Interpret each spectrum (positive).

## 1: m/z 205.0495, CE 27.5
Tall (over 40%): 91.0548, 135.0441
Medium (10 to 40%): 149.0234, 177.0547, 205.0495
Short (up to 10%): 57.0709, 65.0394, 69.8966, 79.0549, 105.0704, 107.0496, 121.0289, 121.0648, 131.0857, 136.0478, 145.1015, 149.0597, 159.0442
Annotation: Ion formula C11H9O4+; adduct and structure open.
Peaks:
  205.0495 C11H9O4+ precursor
  177.0547 C10H9O3+
  149.0234 C8H5O3+
  135.0441 C8H7O2+
  121.0648 C8H9O+
  91.0548 C7H7+
  65.0394 C5H5+

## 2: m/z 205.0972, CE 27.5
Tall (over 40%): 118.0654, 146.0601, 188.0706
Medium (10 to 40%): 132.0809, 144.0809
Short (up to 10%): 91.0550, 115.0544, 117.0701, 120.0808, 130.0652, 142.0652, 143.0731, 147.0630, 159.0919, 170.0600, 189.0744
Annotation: Putatively Tryptophan (C11H12N2O2, [M+H]+): NC(Cc1c[nH]c2ccccc12)C(=O)O. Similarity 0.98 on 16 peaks.
Peaks:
  188.0706 C11H10NO2+
  170.0600 C11H8NO+
  159.0919 C10H11N2+ tryptophan immonium
  146.0601 C9H8NO+
  144.0809 C10H10N+
  142.0652 C10H8N+
  132.0809 C9H10N+
  130.0652 C9H8N+ indolylmethyl (quinolinium)
  118.0654 C8H8N+
  117.0701 C9H9+
  115.0544 C9H7+
  91.0550 C7H7+

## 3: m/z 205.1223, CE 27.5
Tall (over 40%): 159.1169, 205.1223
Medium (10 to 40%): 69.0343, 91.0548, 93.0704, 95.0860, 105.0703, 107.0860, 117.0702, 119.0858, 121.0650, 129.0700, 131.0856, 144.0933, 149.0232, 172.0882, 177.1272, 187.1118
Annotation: Ion formula C13H17O2+; adduct and structure open.
Structure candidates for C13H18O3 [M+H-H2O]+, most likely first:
  0.09 Harzianolide, CC=CC=CCC1=C(CC(C)O)C(=O)OC1
  0.04 CC12C=CC3(OO1)C(C)(C)CC=CC3(C)O2
  0.87 something else
Peaks:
  205.1223 C13H17O2+ precursor
  187.1118 C13H15O+
  177.1272 C12H17O+
  172.0882 C12H12O+•
  159.1169 C12H15+
  144.0933 C11H12+•
  131.0856 C10H11+
  129.0700 C10H9+
  121.0650 C8H9O+
  119.0858 C9H11+
  117.0702 C9H9+
  107.0860 C8H11+
  105.0703 C8H9+
  95.0860 C7H11+
  93.0704 C7H9+
  91.0548 C7H7+
  69.0343 C4H5O+

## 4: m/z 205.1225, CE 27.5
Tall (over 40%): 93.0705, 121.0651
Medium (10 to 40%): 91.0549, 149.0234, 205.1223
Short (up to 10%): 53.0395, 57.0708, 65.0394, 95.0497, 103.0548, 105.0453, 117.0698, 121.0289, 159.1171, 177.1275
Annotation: Ion formula C13H17O2+; adduct and structure open.
Peaks:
  205.1223 C13H17O2+ precursor
  121.0651 C8H9O+
  95.0497 C6H7O+
  93.0705 C7H9+
  91.0549 C7H7+

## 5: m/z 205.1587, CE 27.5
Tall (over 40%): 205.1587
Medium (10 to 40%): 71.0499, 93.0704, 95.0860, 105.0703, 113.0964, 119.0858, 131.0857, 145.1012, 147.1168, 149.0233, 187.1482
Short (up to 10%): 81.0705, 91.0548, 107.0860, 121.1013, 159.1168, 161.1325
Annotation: Ion formula C14H21O+; adduct and structure open.
Peaks:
  205.1587 C14H21O+ precursor
  187.1482 C14H19+
  161.1325 C12H17+
  159.1168 C12H15+
  147.1168 C11H15+
  145.1012 C11H13+
  131.0857 C10H11+
  121.1013 C9H13+
  119.0858 C9H11+
  113.0964 C7H13O+
  107.0860 C8H11+
  105.0703 C8H9+
  95.0860 C7H11+
  93.0704 C7H9+
  91.0548 C7H7+
  81.0705 C6H9+
  71.0499 C4H7O+

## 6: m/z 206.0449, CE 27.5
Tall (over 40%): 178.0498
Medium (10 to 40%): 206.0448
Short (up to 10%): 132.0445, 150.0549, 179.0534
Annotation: Ion C10H8NO4+, likely [M+H]+ of C10H7NO4; structure open.
Structure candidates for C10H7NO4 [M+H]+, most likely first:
  0.36 xanthurenic acid, O=C(O)c1cc(O)c2cccc(O)c2n1
  0.04 6-hydroxykynurenic acid, O=C(O)c1cc(=O)c2cc(O)ccc2[nH]1
  0.60 something else
Peaks:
  206.0448 C10H8NO4+ precursor
  178.0498 C9H8NO3+

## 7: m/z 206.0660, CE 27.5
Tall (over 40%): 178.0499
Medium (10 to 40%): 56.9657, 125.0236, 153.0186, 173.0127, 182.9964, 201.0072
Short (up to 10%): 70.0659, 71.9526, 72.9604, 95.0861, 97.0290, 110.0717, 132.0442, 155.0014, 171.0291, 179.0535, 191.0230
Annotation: Unknown.

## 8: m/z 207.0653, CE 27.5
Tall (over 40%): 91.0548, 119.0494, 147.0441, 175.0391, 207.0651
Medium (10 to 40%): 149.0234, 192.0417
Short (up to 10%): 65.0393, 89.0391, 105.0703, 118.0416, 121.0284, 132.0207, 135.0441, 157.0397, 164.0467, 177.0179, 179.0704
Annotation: Putatively Sinapic acid (C11H12O5, [M+H-H2O]+): c1c(C=CC(=O)O)cc(OC)c(O)c1OC No standard was run, so an isomer is possible.
Peaks:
  207.0651 C11H11O4+ precursor
  192.0417 C10H8O4+•
  179.0704 C10H11O3+
  177.0179 C9H5O4+
  175.0391 C10H7O3+
  149.0234 C8H5O3+
  147.0441 C9H7O2+ coumaroyl acylium
  135.0441 C8H7O2+
  121.0284 C7H5O2+
  119.0494 C8H7O+
  91.0548 C7H7+ benzyl/tropylium
  89.0391 C7H5+
  65.0393 C5H5+
